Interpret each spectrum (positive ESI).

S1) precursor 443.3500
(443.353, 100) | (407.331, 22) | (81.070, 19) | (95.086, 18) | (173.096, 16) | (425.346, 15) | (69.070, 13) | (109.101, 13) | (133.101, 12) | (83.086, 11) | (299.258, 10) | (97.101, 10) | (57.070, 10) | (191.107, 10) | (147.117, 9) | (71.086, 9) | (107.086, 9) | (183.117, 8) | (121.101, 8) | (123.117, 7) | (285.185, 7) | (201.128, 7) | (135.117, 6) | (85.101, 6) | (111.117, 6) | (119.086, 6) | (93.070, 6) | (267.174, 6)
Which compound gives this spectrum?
Level 3: related to the [M+H-H2O]+ ion of cholestan-6-oxo-3,5-diol (LMST01010126), CC(C)CCCC(C)C1CCC2C3CC(=O)C4(O)CC(O)CCC4(C)C3CCC12C, with +C2H2O (+42.0106 Da). 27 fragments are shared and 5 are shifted. That gives C29H47O3+. The formula is firmer than the structure. Retention 5.6 min.
Fragment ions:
- 57.070: C4H9+
- 69.070: C5H9+
- 71.086: C5H11+
- 81.070: C6H9+
- 83.086: C6H11+
- 93.070: C7H9+
- 95.086: C7H11+
- 97.101: C7H13+
- 107.086: C8H11+
- 109.101: C8H13+
- 111.117: C8H15+
- 119.086: C9H11+
- 123.117: C9H15+
- 135.117: C10H15+
- 147.117: C11H15+
- 173.096: C12H13O+
- 201.128: C14H17O+
- 407.331: C29H43O+
- 443.353: C29H47O3+ precursor

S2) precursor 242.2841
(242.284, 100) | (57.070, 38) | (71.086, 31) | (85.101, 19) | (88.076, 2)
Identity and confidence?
Composition C16H36N+; not identified further. Retention 5.5 min.
Fragment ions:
- 57.070: C4H9+
- 71.086: C5H11+
- 85.101: C6H13+
- 242.284: C16H36N+ precursor

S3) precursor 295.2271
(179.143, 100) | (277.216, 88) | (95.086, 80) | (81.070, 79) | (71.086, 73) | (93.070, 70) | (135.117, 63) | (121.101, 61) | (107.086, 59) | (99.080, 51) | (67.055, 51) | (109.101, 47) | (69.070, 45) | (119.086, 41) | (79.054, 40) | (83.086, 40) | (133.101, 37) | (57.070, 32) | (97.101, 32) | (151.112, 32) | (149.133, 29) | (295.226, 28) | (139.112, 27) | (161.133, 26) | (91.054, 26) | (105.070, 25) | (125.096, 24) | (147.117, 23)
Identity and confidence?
Composition C18H31O3+; not identified further. Retention 5.2 min.
Fragment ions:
- 57.070: C4H9+
- 67.055: C5H7+
- 69.070: C5H9+
- 71.086: C5H11+
- 79.054: C6H7+
- 81.070: C6H9+
- 83.086: C6H11+
- 91.054: C7H7+
- 93.070: C7H9+
- 95.086: C7H11+
- 97.101: C7H13+
- 99.080: C6H11O+
- 105.070: C8H9+
- 107.086: C8H11+
- 109.101: C8H13+
- 119.086: C9H11+
- 135.117: C10H15+
- 139.112: C9H15O+
- 147.117: C11H15+
- 149.133: C11H17+
- 151.112: C10H15O+
- 161.133: C12H17+
- 179.143: C12H19O+
- 277.216: C18H29O2+
- 295.226: C18H31O3+ precursor

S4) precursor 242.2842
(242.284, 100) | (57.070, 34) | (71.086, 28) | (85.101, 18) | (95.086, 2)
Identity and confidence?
Composition C16H36N+; not identified further. Class: Organonitrogen compounds. Retention 5.1 min.
Fragment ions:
- 57.070: C4H9+
- 71.086: C5H11+
- 85.101: C6H13+
- 242.284: C16H36N+ precursor

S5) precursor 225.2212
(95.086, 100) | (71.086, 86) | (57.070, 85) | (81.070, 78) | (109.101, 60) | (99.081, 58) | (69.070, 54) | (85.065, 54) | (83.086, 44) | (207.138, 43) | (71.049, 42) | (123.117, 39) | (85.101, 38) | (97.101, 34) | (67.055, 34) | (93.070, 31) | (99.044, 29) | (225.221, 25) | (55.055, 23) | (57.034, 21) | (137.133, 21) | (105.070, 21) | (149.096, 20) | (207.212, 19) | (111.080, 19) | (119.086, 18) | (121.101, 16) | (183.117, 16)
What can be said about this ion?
Composition C15H29O+; not identified further. Retention 5.2 min.
Fragment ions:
- 55.055: C4H7+
- 57.034: C3H5O+
- 57.070: C4H9+
- 67.055: C5H7+
- 69.070: C5H9+
- 71.049: C4H7O+
- 71.086: C5H11+
- 81.070: C6H9+
- 83.086: C6H11+
- 85.065: C5H9O+
- 85.101: C6H13+
- 93.070: C7H9+
- 95.086: C7H11+
- 97.101: C7H13+
- 99.081: C6H11O+
- 109.101: C8H13+
- 111.080: C7H11O+
- 123.117: C9H15+
- 137.133: C10H17+
- 207.212: C15H27+
- 225.221: C15H29O+ precursor

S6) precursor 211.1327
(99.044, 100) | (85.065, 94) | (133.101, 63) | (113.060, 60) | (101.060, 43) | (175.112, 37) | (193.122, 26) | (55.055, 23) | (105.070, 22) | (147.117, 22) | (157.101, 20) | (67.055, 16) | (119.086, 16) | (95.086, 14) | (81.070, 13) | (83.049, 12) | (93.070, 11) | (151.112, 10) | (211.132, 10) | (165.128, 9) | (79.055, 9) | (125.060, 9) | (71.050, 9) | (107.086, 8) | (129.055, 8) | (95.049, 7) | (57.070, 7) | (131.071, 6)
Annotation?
Composition C12H19O3+; not identified further. Retention 5.6 min.
Fragment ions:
- 55.055: C4H7+
- 57.070: C4H9+
- 67.055: C5H7+
- 71.050: C4H7O+
- 79.055: C6H7+
- 81.070: C6H9+
- 83.049: C5H7O+
- 85.065: C5H9O+
- 93.070: C7H9+
- 95.049: C6H7O+
- 95.086: C7H11+
- 99.044: C5H7O2+
- 101.060: C5H9O2+
- 105.070: C8H9+
- 107.086: C8H11+
- 113.060: C6H9O2+
- 119.086: C9H11+
- 125.060: C7H9O2+
- 129.055: C6H9O3+
- 131.071: C6H11O3+
- 147.117: C11H15+
- 151.112: C10H15O+
- 157.101: C12H13+
- 165.128: C11H17O+
- 175.112: C12H15O+
- 193.122: C12H17O2+
- 211.132: C12H19O3+ precursor

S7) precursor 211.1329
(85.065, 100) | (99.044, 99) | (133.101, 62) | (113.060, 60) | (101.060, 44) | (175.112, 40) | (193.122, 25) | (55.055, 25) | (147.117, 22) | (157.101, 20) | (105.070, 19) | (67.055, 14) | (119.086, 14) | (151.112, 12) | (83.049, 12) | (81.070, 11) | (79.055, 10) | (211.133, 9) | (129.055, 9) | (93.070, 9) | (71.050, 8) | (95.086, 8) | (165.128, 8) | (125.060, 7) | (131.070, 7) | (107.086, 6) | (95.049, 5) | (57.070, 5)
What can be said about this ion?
Composition C12H19O3+; not identified further. Retention 6.0 min.
Fragment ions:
- 55.055: C4H7+
- 57.070: C4H9+
- 67.055: C5H7+
- 71.050: C4H7O+
- 79.055: C6H7+
- 81.070: C6H9+
- 83.049: C5H7O+
- 85.065: C5H9O+
- 93.070: C7H9+
- 95.049: C6H7O+
- 95.086: C7H11+
- 99.044: C5H7O2+
- 101.060: C5H9O2+
- 105.070: C8H9+
- 107.086: C8H11+
- 113.060: C6H9O2+
- 119.086: C9H11+
- 125.060: C7H9O2+
- 129.055: C6H9O3+
- 131.070: C6H11O3+
- 147.117: C11H15+
- 151.112: C10H15O+
- 157.101: C12H13+
- 165.128: C11H17O+
- 175.112: C12H15O+
- 193.122: C12H17O2+
- 211.133: C12H19O3+ precursor

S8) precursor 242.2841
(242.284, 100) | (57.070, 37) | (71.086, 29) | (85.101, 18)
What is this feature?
Composition C16H36N+; not identified further. Class: Organonitrogen compounds. Retention 5.7 min.
Fragment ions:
- 57.070: C4H9+
- 71.086: C5H11+
- 85.101: C6H13+
- 242.284: C16H36N+ precursor

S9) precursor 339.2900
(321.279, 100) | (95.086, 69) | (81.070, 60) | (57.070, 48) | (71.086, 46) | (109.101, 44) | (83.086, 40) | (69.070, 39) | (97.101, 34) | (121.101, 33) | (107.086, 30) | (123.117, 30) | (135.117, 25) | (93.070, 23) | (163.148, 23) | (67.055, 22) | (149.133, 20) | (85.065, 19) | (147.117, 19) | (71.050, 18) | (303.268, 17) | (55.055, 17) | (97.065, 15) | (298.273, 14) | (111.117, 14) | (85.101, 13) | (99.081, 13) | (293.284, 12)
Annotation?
Composition C21H39O3+; not identified further. Class: Fatty Acyls. Retention 5.5 min.
Fragment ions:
- 55.055: C4H7+
- 57.070: C4H9+
- 67.055: C5H7+
- 69.070: C5H9+
- 71.050: C4H7O+
- 71.086: C5H11+
- 81.070: C6H9+
- 83.086: C6H11+
- 85.065: C5H9O+
- 85.101: C6H13+
- 93.070: C7H9+
- 95.086: C7H11+
- 97.065: C6H9O+
- 97.101: C7H13+
- 99.081: C6H11O+
- 107.086: C8H11+
- 109.101: C8H13+
- 111.117: C8H15+
- 123.117: C9H15+
- 135.117: C10H15+
- 147.117: C11H15+
- 149.133: C11H17+
- 163.148: C12H19+
- 293.284: C20H37O+
- 303.268: C21H35O+
- 321.279: C21H37O2+

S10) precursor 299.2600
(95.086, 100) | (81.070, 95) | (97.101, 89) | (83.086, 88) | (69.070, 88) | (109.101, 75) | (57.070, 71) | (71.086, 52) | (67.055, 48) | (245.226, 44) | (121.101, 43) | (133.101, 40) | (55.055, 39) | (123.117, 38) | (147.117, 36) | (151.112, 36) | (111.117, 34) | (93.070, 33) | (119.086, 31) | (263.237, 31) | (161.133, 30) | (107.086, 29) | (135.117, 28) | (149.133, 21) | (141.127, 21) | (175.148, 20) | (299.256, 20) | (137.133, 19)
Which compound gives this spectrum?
Composition C18H35O3+; not identified further. Retention 5.3 min.
Fragment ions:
- 55.055: C4H7+
- 57.070: C4H9+
- 67.055: C5H7+
- 69.070: C5H9+
- 71.086: C5H11+
- 81.070: C6H9+
- 83.086: C6H11+
- 93.070: C7H9+
- 95.086: C7H11+
- 97.101: C7H13+
- 107.086: C8H11+
- 109.101: C8H13+
- 111.117: C8H15+
- 119.086: C9H11+
- 123.117: C9H15+
- 135.117: C10H15+
- 137.133: C10H17+
- 141.127: C9H17O+
- 147.117: C11H15+
- 149.133: C11H17+
- 151.112: C10H15O+
- 161.133: C12H17+
- 245.226: C18H29+
- 263.237: C18H31O+
- 299.256: C18H35O3+ precursor

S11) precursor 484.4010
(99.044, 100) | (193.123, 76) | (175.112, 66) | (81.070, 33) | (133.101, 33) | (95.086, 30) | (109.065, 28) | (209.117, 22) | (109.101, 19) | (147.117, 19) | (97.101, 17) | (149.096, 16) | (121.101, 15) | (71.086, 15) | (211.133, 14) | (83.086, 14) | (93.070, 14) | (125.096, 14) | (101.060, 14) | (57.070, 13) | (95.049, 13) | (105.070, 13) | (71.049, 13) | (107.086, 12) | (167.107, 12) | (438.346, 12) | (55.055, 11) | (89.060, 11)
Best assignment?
Ion C28H54NO5+, likely [M+NH4]+ of C28H50O5; structure open. Retention 5.9 min.
Fragment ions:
- 55.055: C4H7+
- 57.070: C4H9+
- 71.049: C4H7O+
- 71.086: C5H11+
- 81.070: C6H9+
- 83.086: C6H11+
- 93.070: C7H9+
- 95.049: C6H7O+
- 95.086: C7H11+
- 97.101: C7H13+
- 99.044: C5H7O2+
- 101.060: C5H9O2+
- 105.070: C8H9+
- 107.086: C8H11+
- 109.065: C7H9O+
- 109.101: C8H13+
- 147.117: C11H15+
- 149.096: C10H13O+
- 167.107: C10H15O2+
- 175.112: C12H15O+
- 193.123: C12H17O2+
- 209.117: C12H17O3+
- 211.133: C12H19O3+

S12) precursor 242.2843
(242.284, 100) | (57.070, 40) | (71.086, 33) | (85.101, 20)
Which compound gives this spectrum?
Composition C16H36N+; not identified further. Class: Organonitrogen compounds. Retention 5.3 min.
Fragment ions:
- 57.070: C4H9+
- 71.086: C5H11+
- 85.101: C6H13+
- 242.284: C16H36N+ precursor

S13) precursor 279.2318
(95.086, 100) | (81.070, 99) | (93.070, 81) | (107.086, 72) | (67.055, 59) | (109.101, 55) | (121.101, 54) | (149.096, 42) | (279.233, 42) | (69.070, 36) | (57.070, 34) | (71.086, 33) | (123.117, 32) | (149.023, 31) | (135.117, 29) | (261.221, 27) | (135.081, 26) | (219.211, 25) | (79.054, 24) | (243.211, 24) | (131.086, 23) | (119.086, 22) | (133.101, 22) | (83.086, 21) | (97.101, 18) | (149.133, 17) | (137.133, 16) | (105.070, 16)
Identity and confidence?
Composition C18H31O2+; not identified further. Class: Fatty Acyls. Retention 5.1 min.
Fragment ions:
- 57.070: C4H9+
- 67.055: C5H7+
- 69.070: C5H9+
- 71.086: C5H11+
- 79.054: C6H7+
- 81.070: C6H9+
- 83.086: C6H11+
- 93.070: C7H9+
- 95.086: C7H11+
- 97.101: C7H13+
- 105.070: C8H9+
- 107.086: C8H11+
- 109.101: C8H13+
- 119.086: C9H11+
- 123.117: C9H15+
- 131.086: C10H11+
- 135.081: C9H11O+
- 135.117: C10H15+
- 137.133: C10H17+
- 149.096: C10H13O+
- 149.133: C11H17+
- 219.211: C16H27+
- 243.211: C18H27+
- 261.221: C18H29O+
- 279.233: C18H31O2+ precursor

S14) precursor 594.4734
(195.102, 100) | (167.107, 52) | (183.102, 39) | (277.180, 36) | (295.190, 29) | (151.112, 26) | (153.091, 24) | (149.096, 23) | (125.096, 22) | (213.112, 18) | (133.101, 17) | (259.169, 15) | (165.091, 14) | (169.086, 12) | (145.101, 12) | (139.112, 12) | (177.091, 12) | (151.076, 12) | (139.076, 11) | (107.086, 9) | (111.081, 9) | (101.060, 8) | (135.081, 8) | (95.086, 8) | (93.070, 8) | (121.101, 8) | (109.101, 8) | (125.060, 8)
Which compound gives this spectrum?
Ion C35H64NO6+, likely [M+NH4]+ of C35H60O6; structure open. Retention 6.2 min.
Fragment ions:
- 93.070: C7H9+
- 95.086: C7H11+
- 101.060: C5H9O2+
- 107.086: C8H11+
- 109.101: C8H13+
- 111.081: C7H11O+
- 125.060: C7H9O2+
- 135.081: C9H11O+
- 139.076: C8H11O2+
- 139.112: C9H15O+
- 145.101: C11H13+
- 149.096: C10H13O+
- 151.076: C9H11O2+
- 151.112: C10H15O+
- 153.091: C9H13O2+
- 165.091: C10H13O2+
- 167.107: C10H15O2+
- 169.086: C9H13O3+
- 177.091: C11H13O2+
- 183.102: C10H15O3+
- 195.102: C11H15O3+
- 213.112: C11H17O4+
- 259.169: C17H23O2+
- 277.180: C17H25O3+
- 295.190: C17H27O4+

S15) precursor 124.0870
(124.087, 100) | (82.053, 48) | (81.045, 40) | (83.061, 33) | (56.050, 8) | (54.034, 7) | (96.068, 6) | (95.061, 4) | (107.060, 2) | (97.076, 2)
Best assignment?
Composition C6H10N3+; not identified further. Retention 6.2 min.
Fragment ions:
- 54.034: C3H4N+
- 56.050: C3H6N+
- 81.045: C4H5N2+
- 83.061: C4H7N2+
- 95.061: C5H7N2+
- 97.076: C5H9N2+
- 107.060: C6H7N2+
- 124.087: C6H10N3+ precursor

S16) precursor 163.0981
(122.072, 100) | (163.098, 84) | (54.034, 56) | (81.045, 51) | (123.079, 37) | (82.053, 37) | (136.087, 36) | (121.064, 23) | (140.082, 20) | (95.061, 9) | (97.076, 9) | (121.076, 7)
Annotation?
Composition C8H11N4+; not identified further. Retention 6.2 min.
Fragment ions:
- 54.034: C3H4N+
- 81.045: C4H5N2+
- 95.061: C5H7N2+
- 97.076: C5H9N2+
- 121.064: C6H7N3+•
- 121.076: C7H9N2+
- 122.072: C6H8N3+
- 136.087: C7H10N3+
- 163.098: C8H11N4+ precursor

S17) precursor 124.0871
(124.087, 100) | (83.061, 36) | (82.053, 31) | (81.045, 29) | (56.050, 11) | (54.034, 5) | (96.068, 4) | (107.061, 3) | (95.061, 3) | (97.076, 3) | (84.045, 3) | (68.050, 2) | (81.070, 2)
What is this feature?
Composition C6H10N3+; not identified further. Retention 6.0 min.
Fragment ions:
- 54.034: C3H4N+
- 56.050: C3H6N+
- 68.050: C4H6N+
- 81.045: C4H5N2+
- 83.061: C4H7N2+
- 95.061: C5H7N2+
- 97.076: C5H9N2+
- 107.061: C6H7N2+
- 124.087: C6H10N3+ precursor

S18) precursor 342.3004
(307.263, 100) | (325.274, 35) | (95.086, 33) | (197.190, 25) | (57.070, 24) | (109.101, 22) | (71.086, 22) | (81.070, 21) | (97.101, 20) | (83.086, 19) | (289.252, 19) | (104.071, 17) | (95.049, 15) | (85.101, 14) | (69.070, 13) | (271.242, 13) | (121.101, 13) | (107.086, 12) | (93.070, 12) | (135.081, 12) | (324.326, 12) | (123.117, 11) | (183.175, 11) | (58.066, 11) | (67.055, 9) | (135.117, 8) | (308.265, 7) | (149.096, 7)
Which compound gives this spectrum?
Composition C20H40NO3+; not identified further. Retention 5.6 min.
Fragment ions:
- 57.070: C4H9+
- 67.055: C5H7+
- 69.070: C5H9+
- 71.086: C5H11+
- 81.070: C6H9+
- 83.086: C6H11+
- 85.101: C6H13+
- 93.070: C7H9+
- 95.049: C6H7O+
- 95.086: C7H11+
- 97.101: C7H13+
- 107.086: C8H11+
- 109.101: C8H13+
- 123.117: C9H15+
- 135.081: C9H11O+
- 135.117: C10H15+
- 149.096: C10H13O+
- 183.175: C12H23O+
- 197.190: C13H25O+
- 271.242: C20H31+
- 289.252: C20H33O+
- 307.263: C20H35O2+
- 325.274: C20H37O3+

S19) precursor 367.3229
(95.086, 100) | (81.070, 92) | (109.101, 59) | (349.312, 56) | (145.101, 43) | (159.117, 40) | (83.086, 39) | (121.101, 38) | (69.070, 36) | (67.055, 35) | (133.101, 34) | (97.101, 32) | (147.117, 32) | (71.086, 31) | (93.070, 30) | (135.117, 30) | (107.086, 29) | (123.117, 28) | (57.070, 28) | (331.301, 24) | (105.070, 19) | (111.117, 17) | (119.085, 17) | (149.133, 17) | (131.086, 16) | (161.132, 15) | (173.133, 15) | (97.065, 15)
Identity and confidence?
Composition C23H43O3+; not identified further. Retention 5.5 min.
Fragment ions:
- 57.070: C4H9+
- 67.055: C5H7+
- 69.070: C5H9+
- 71.086: C5H11+
- 81.070: C6H9+
- 83.086: C6H11+
- 93.070: C7H9+
- 95.086: C7H11+
- 97.065: C6H9O+
- 97.101: C7H13+
- 105.070: C8H9+
- 107.086: C8H11+
- 109.101: C8H13+
- 111.117: C8H15+
- 119.085: C9H11+
- 123.117: C9H15+
- 131.086: C10H11+
- 135.117: C10H15+
- 145.101: C11H13+
- 147.117: C11H15+
- 149.133: C11H17+
- 159.117: C12H15+
- 161.132: C12H17+
- 173.133: C13H17+
- 331.301: C23H39O+
- 349.312: C23H41O2+

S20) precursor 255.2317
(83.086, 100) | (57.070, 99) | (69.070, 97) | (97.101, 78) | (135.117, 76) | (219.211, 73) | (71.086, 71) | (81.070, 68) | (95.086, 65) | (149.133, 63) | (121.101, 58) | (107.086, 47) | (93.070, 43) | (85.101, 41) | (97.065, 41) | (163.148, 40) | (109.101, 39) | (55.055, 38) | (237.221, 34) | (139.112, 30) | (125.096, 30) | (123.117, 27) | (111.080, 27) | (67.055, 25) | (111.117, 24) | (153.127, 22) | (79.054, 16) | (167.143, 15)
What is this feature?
Composition C16H31O2+; not identified further. Class: Fatty Acyls. Retention 5.1 min.
Fragment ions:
- 55.055: C4H7+
- 57.070: C4H9+
- 67.055: C5H7+
- 69.070: C5H9+
- 71.086: C5H11+
- 79.054: C6H7+
- 81.070: C6H9+
- 83.086: C6H11+
- 85.101: C6H13+
- 93.070: C7H9+
- 95.086: C7H11+
- 97.065: C6H9O+
- 97.101: C7H13+
- 107.086: C8H11+
- 109.101: C8H13+
- 111.080: C7H11O+
- 111.117: C8H15+
- 123.117: C9H15+
- 135.117: C10H15+
- 139.112: C9H15O+
- 153.127: C10H17O+
- 167.143: C11H19O+
- 219.211: C16H27+
- 237.221: C16H29O+

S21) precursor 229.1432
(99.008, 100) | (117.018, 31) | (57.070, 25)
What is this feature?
Ion C12H21O4+, likely [M+H]+ of C12H20O4; structure open. Retention 5.1 min.
Fragment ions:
- 57.070: C4H9+
- 99.008: C4H3O3+
- 117.018: C4H5O4+
Candidates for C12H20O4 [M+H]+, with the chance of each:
- bis(2-methylpropyl) (E)-but-2-enedioate, CC(C)COC(=O)C=CC(=O)OCC(C)C 0.30
- Dibutyl maleate, CCCCOC(=O)C=CC(=O)OCCCC 0.29
- bis(2-methylpropyl) 2-methylidenepropanedioate, C=C(C(=O)OCC(C)C)C(=O)OCC(C)C 0.05
- other 0.36

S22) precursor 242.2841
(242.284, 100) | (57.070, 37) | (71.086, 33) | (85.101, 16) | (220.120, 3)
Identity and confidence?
Composition C16H36N+; not identified further. Class: Organonitrogen compounds. Retention 5.9 min.
Fragment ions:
- 57.070: C4H9+
- 71.086: C5H11+
- 85.101: C6H13+
- 242.284: C16H36N+ precursor

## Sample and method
Sample origin: Homo sapiens
MS platform: Q Exactive
Clinical group: healthy
Method: C18 positive ESI, Q Exactive
Extract: ethanol-water (9:1)
Material: anal region
Project: Amerindians UrbanizationGradient
Repository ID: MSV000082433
